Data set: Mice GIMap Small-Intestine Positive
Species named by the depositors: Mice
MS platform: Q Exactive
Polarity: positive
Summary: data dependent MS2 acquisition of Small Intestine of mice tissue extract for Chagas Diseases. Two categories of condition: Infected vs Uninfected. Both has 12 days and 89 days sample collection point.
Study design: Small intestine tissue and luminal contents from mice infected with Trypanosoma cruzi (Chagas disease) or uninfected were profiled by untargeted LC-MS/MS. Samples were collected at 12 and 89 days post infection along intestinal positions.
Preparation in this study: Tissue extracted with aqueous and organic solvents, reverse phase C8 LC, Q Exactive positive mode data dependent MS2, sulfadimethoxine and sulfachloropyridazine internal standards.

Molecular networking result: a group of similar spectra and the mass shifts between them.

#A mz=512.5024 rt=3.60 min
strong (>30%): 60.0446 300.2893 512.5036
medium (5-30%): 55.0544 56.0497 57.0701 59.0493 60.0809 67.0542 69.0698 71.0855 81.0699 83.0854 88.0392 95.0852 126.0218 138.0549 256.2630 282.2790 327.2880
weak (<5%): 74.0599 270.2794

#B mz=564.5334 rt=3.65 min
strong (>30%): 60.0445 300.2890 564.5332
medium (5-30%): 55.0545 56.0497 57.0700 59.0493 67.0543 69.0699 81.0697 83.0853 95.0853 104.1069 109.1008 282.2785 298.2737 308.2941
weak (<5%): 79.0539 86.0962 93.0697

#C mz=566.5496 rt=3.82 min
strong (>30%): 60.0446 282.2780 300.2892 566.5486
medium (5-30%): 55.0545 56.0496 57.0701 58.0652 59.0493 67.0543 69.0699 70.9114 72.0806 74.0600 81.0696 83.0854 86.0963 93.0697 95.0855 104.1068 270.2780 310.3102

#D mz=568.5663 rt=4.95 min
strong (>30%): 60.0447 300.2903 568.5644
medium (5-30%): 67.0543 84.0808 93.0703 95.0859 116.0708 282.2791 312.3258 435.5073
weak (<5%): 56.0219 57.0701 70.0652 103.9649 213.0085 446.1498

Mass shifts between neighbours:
C - B: 2.0162 (+H2)
C - A: 54.0472 (+C4H6)
D - B: 4.0330 (+H4)

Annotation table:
C: C36H72NO3+; most likely C36H73NO4 as [M+H-H2O]+. No structure assigned. Class: Sphingolipids.
B: The ion is C36H70NO3+.
A: Peaks explained: 300.2893 C18H38NO2+, 282.2790 C18H36NO+, 256.2630 C16H34NO+, 81.0699 C6H9+, 60.0446 C2H6NO+, 57.0701 C4H9+. Ion formula probably C32H66NO3+. Estimated probability 0.70.
D: Peaks explained: 300.2903 C18H38NO2+, 282.2791 C18H36NO+, 60.0447 C2H6NO+. Ion formula probably C36H74NO3+. Estimated probability 0.67.
